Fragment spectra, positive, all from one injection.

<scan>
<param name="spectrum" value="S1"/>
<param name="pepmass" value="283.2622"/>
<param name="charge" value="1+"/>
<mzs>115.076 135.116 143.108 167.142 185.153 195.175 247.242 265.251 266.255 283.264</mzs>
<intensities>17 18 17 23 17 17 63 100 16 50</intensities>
<label>"C6H11O2+" "C10H15+" "C8H15O2+" "C11H19O+" "C11H21O2+" "C13H23O+" "C18H31+" "C18H33O+" "" "C18H35O2+ (precursor)"</label>
</scan>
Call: Composition C18H35O2+; not identified further. Estimated probability 1.00. Retention time: 7.8 min.

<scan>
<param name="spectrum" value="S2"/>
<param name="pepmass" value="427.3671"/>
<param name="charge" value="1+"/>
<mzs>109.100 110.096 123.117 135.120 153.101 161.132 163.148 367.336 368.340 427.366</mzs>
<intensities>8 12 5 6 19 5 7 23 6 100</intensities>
<label>"C8H13+" "C7H12N+" "C9H15+" "" "C8H13N2O+" "C12H17+" "C12H19+" "C27H43+" "" "C28H47N2O+ (precursor)"</label>
</scan>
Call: Ion C28H47N2O+, likely [M+H]+ of C28H46N2O; structure open. Estimated probability 0.80. Retention time: 7.8 min.

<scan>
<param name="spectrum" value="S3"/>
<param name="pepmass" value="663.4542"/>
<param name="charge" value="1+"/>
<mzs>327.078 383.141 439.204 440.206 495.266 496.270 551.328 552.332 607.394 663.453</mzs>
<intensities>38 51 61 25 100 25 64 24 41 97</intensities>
<label>"" "C22H24O4P+" "C26H32O4P+" "" "C30H40O4P+" "" "C34H48O4P+" "" "C38H56O4P+" "C42H64O4P+ (precursor)"</label>
</scan>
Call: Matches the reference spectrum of Tris(2,4-di-tert-butylphenyl)phosphate. Formula C42H63O4P, ion [M+H]+, structure CC(C)(C)c1ccc(OP(=O)(Oc2ccc(C(C)(C)C)cc2C(C)(C)C)Oc2ccc(C(C)(C)C)cc2C(C)(C)C)c(C(C)(C)C)c1. (Organic phosphoric acids and derivatives). Retention time: 9.2 min.

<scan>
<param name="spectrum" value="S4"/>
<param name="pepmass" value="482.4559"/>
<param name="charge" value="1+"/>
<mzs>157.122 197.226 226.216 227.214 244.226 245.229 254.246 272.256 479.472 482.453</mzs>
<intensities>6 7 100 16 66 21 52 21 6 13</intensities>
<label>"C9H17O2+" "C14H29+" "C14H28NO+" "" "C14H30NO2+" "" "C16H32NO+" "C16H34NO2+" "" "C30H60NO3+ (precursor)"</label>
</scan>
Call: Ion C30H60NO3+, likely [M+H]+ of C30H59NO3; structure open. Class: Fatty Acyls. Estimated probability 0.96. Retention time: 9.7 min.
Chance of each structure for C30H59NO3 [M+H]+: CCCCCCCCCCCCCCCC(=O)OCCNC(=O)CCCCCCCCCCC (in silico): 16%; not listed: 84%

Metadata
Organism or sample type: Homo sapiens
Mass spectrometer: maXis
Preparation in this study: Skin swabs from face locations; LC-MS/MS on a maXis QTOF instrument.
Sample: material: facial skin swab; time: day 1, 8 hours after first use; treatment: Colgate facial cleanser
Project: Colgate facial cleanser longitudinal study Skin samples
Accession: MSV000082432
